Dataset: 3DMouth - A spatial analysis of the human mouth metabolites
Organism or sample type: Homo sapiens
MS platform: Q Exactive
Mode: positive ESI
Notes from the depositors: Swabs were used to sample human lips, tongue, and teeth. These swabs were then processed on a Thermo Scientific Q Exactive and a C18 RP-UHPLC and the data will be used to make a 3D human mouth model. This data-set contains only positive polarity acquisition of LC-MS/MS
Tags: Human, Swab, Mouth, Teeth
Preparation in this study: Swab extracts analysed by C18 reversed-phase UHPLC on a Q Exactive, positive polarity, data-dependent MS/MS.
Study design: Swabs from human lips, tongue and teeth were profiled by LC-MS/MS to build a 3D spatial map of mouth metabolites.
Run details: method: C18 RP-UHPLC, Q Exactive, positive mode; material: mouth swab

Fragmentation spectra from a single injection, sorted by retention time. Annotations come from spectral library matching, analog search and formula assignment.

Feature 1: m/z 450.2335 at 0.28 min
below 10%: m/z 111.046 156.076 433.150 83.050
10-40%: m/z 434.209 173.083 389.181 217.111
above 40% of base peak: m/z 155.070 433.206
The ion is C20H36NO10+. Likely class: Carboxylic acids and derivatives. Estimated probability 0.99.
Peak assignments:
  433.206 = C20H33O10+
  389.181 = C18H29O9+
  217.111 = C13H15NO2+•
  173.083 = C11H11NO+•

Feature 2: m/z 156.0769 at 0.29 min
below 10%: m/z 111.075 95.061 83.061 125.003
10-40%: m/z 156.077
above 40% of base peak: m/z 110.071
[M+H]+ of C6H9N3O2: histidine, NC(Cc1c[nH]cn1)C(=O)O. Likely class: Carboxylic acids and derivatives. Estimated probability 0.90.
Chance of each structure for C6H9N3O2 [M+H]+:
  histidine, NC(Cc1c[nH]cn1)C(=O)O: 0.90
  other: 0.10
Peak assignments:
  156.077 = C6H10N3O2+ (precursor)
  110.071 = C5H8N3+ histidine immonium
  95.061 = C5H7N2+

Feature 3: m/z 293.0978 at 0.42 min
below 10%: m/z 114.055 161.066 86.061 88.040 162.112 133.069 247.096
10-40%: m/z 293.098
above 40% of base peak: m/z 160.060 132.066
Neutral formula C10H16N2O8 ([M+H]+); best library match EDTA, SMILES O=C(O)CN(CCN(CC(=O)O)CC(=O)O)CC(=O)O. Compound class: Organic acids and derivatives > Carboxylic acids and derivatives.
Peak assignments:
  293.098 = C10H17N2O8+ (precursor)
  162.112 = C7H16NO3+
  160.060 = C6H10NO4+ (piece *CCN(CC(=O)O)CC(=O)O)
  132.066 = C5H10NO3+
  114.055 = C5H8NO2+
  88.040 = C3H6NO2+
  86.061 = C4H8NO+

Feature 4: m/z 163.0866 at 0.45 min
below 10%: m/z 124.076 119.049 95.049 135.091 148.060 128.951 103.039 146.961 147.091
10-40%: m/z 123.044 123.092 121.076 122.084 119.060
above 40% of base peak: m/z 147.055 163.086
The ion is C9H11N2O+. Estimated probability 0.97.
Peak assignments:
  163.086 = C9H11N2O+ (precursor)
  147.055 = C8H7N2O+
  135.091 = C8H11N2+
  124.076 = C7H10NO+
  122.084 = C7H10N2+•
  121.076 = C7H9N2+
  119.060 = C7H7N2+
  119.049 = C8H7O+
  95.049 = C6H7O+

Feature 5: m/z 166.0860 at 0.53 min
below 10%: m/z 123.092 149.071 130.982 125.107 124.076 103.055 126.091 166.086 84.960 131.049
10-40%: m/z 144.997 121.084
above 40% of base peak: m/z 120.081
[M+H]+ of C9H11NO2: Phenylalanine, NC(Cc1ccccc1)C(=O)O. Likely class: Carboxylic acids and derivatives. Estimated probability 0.92.
Chance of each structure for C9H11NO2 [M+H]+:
  Phenylalanine, NC(Cc1ccccc1)C(=O)O: 0.92
  other: 0.08
Peak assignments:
  166.086 = C9H12NO2+ (precursor)
  124.076 = C7H10NO+
  120.081 = C8H10N+ phenylalanine immonium

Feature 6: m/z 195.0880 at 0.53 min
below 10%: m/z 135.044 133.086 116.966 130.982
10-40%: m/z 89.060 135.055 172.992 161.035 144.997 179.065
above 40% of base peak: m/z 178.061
The ion is C8H11N4O2+. Estimated probability 1.00.
Chance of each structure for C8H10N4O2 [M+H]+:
  [3-(carbamoylamino)phenyl]urea, NC(=O)Nc1cccc(NC(N)=O)c1: 0.38
  3-(2-carbamoylhydrazinyl)benzamide, NC(=O)NNc1cccc(C(N)=O)c1: 0.04
  other: 0.58
Peak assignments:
  178.061 = C8H8N3O2+
  135.055 = C7H7N2O+

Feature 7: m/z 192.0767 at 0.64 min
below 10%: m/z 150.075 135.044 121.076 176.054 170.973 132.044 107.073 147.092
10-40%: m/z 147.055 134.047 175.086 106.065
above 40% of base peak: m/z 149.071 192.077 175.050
The ion is C9H10N3O2+. Estimated probability 1.00.
Peak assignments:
  192.077 = C9H10N3O2+ (precursor)
  175.050 = C9H7N2O2+
  149.071 = C8H9N2O+
  147.055 = C8H7N2O+
  135.044 = C8H7O2+
  134.047 = C7H6N2O+•
  132.044 = C8H6NO+
  121.076 = C7H9N2+
  106.065 = C7H8N+

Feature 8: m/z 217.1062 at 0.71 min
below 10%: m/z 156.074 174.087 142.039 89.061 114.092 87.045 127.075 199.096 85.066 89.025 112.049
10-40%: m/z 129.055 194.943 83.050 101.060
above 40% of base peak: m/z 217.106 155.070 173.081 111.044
The ion is C10H17O5+. Estimated probability 0.99.
Peak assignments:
  217.106 = C10H17O5+ (precursor)
  199.096 = C10H15O4+
  173.081 = C8H13O4+
  129.055 = C6H9O3+
  127.075 = C7H11O2+
  111.044 = C6H7O2+
  101.060 = C5H9O2+
  89.061 = C4H9O2+
  87.045 = C4H7O2+
  85.066 = C5H9O+
  83.050 = C5H7O+

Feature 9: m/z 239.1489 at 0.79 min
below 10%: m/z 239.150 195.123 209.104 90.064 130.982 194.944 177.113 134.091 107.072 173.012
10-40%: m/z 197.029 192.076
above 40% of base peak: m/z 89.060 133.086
The ion is C10H23O6+. Likely class: Organooxygen compounds. May be an in-source fragment. Estimated probability 0.99.
Peak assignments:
  239.150 = C10H23O6+ (precursor)
  209.104 = C8H17O6+
  195.123 = C8H19O5+
  89.060 = C4H9O2+

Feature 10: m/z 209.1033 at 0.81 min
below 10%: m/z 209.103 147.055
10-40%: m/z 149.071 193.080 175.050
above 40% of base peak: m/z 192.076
The ion is C9H13N4O2+. Estimated probability 1.00.
Peak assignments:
  209.103 = C9H13N4O2+ (precursor)
  192.076 = C9H10N3O2+
  149.071 = C8H9N2O+

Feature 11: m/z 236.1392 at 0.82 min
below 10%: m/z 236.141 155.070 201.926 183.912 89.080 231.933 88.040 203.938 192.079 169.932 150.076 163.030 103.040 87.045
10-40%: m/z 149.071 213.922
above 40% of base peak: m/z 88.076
Likely formula C12H17N3O2 ([M+H]+, ion C12H18N3O2+). Estimated probability 0.96.
Chance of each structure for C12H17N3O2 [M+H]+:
  N-(3-amino-4-methylphenyl)morpholine-4-carboxamide, Cc1ccc(NC(=O)N2CCOCC2)cc1N: 0.23
  N-(5-amino-2-methylphenyl)morpholine-4-carboxamide, Cc1ccc(N)cc1NC(=O)N1CCOCC1: 0.05
  other: 0.72
Peak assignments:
  236.141 = C12H18N3O2+ (precursor)
  149.071 = C8H9N2O+
  88.076 = C4H10NO+
  88.040 = C3H6NO2+

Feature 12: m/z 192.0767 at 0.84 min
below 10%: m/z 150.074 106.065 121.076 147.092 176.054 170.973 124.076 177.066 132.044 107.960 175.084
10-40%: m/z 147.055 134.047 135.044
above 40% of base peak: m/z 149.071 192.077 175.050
The ion is C9H10N3O2+. Estimated probability 1.00.
Peak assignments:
  192.077 = C9H10N3O2+ (precursor)
  175.050 = C9H7N2O2+
  149.071 = C8H9N2O+
  147.055 = C8H7N2O+
  135.044 = C8H7O2+
  134.047 = C7H6N2O+•
  124.076 = C7H10NO+
  121.076 = C7H9N2+
  106.065 = C7H8N+

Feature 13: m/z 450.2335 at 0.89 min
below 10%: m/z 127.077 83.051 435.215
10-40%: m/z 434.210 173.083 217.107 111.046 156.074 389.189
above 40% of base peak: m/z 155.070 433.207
The ion is C20H36NO10+. Likely class: Carboxylic acids and derivatives. Estimated probability 0.99.
Peak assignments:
  433.207 = C20H33O10+
  217.107 = C10H17O5+
  173.083 = C11H11NO+•
  83.051 = C5H7O+

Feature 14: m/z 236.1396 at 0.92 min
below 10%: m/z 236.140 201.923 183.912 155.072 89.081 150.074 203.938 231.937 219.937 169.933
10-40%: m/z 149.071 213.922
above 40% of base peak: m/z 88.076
Likely formula C12H17N3O2 ([M+H]+, ion C12H18N3O2+). Estimated probability 0.96.
Chance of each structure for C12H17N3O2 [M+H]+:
  N-(3-amino-4-methylphenyl)morpholine-4-carboxamide, Cc1ccc(NC(=O)N2CCOCC2)cc1N: 0.23
  N-(5-amino-2-methylphenyl)morpholine-4-carboxamide, Cc1ccc(N)cc1NC(=O)N1CCOCC1: 0.05
  other: 0.72
Peak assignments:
  236.140 = C12H18N3O2+ (precursor)
  149.071 = C8H9N2O+
  88.076 = C4H10NO+

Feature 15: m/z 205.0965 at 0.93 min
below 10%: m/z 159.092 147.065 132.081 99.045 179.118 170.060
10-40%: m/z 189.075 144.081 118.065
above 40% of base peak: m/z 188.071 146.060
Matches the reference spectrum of Tryptophan. Formula C11H12N2O2, ion [M+H]+, structure NC(Cc1c[nH]c2ccccc12)C(=O)O. Alternative with the same formula: O=C(O)CNCc1c[nH]c2ccccc12. Compound class: Indoles and derivatives.
Peak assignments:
  188.071 = C11H10NO2+
  170.060 = C11H8NO+
  159.092 = C10H11N2+
  146.060 = C9H8NO+
  144.081 = C10H10N+
  132.081 = C9H10N+
  118.065 = C8H8N+

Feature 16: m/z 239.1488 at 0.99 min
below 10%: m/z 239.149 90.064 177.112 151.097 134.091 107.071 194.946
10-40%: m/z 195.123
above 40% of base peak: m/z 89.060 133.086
The ion is C10H23O6+. Likely class: Organooxygen compounds. May be an in-source fragment. Estimated probability 1.00.
Peak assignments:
  239.149 = C10H23O6+ (precursor)
  195.123 = C8H19O5+
  177.112 = C8H17O4+
  89.060 = C4H9O2+

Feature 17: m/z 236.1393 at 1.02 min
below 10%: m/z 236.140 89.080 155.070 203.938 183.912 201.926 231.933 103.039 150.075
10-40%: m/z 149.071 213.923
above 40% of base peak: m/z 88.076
Likely formula C12H17N3O2 ([M+H]+, ion C12H18N3O2+). Estimated probability 0.96.
Chance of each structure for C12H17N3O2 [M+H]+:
  N-(3-amino-4-methylphenyl)morpholine-4-carboxamide, Cc1ccc(NC(=O)N2CCOCC2)cc1N: 0.23
  N-(5-amino-2-methylphenyl)morpholine-4-carboxamide, Cc1ccc(N)cc1NC(=O)N1CCOCC1: 0.05
  other: 0.72
Peak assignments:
  236.140 = C12H18N3O2+ (precursor)
  149.071 = C8H9N2O+
  88.076 = C4H10NO+

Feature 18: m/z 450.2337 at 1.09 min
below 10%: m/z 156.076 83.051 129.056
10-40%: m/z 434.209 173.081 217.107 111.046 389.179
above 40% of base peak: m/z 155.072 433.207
The ion is C20H36NO10+. Likely class: Carboxylic acids and derivatives. Estimated probability 0.99.
Peak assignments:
  433.207 = C20H33O10+
  389.179 = C18H29O9+
  217.107 = C10H17O5+
  173.081 = C8H13O4+
  129.056 = C6H9O3+
  83.051 = C5H7O+

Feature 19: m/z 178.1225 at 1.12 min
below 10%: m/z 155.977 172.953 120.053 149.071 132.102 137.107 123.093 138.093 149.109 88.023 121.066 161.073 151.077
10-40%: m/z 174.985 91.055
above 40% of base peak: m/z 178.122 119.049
The ion is C11H16NO+. Estimated probability 1.00.
Peak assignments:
  178.122 = C11H16NO+ (precursor)
  138.093 = C8H12NO+
  119.049 = C8H7O+
  91.055 = C7H7+

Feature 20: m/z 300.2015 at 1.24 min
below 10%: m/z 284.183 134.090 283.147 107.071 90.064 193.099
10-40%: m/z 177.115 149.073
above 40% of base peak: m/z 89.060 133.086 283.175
[M+NH4]+ of C12H26O7: Hexaethylene glycol, OCCOCCOCCOCCOCCOCCO. Likely class: Organooxygen compounds. Estimated probability 0.93.
Chance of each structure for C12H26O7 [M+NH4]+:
  Hexaethylene glycol, OCCOCCOCCOCCOCCOCCO: 0.93
  other: 0.07
Peak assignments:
  283.175 = C12H27O7+
  89.060 = C4H9O2+ (piece *CCOCCO)

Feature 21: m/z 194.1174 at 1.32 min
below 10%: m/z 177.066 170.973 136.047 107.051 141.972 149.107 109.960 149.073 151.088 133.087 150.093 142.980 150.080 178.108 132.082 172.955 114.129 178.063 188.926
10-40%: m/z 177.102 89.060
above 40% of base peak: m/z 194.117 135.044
The ion is C11H16NO2+. Estimated probability 0.98.
Peak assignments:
  194.117 = C11H16NO2+ (precursor)
  135.044 = C8H7O2+
  132.082 = C9H10N+
  107.051 = C7H7O+

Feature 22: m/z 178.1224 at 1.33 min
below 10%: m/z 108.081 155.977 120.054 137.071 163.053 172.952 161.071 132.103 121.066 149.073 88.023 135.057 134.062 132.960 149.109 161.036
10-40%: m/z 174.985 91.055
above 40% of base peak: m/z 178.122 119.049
The ion is C11H16NO+. Estimated probability 1.00.
Chance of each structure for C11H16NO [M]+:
  (2-formylphenyl)methyl-trimethylazanium, C[N+](C)(C)Cc1ccccc1C=O: 0.30
  trimethyl-(4-methylbenzoyl)azanium, Cc1ccc(C(=O)[N+](C)(C)C)cc1: 0.16
  (3-formylphenyl)methyl-trimethylazanium, C[N+](C)(C)Cc1cccc(C=O)c1: 0.05
  [(E)-2-(4-hydroxyphenyl)ethenyl]-trimethylazanium, C[N+](C)(C)C=Cc1ccc(O)cc1: 0.04
  other: 0.45
Peak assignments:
  178.122 = C11H16NO+ (precursor)
  119.049 = C8H7O+
  108.081 = C7H10N+
  91.055 = C7H7+
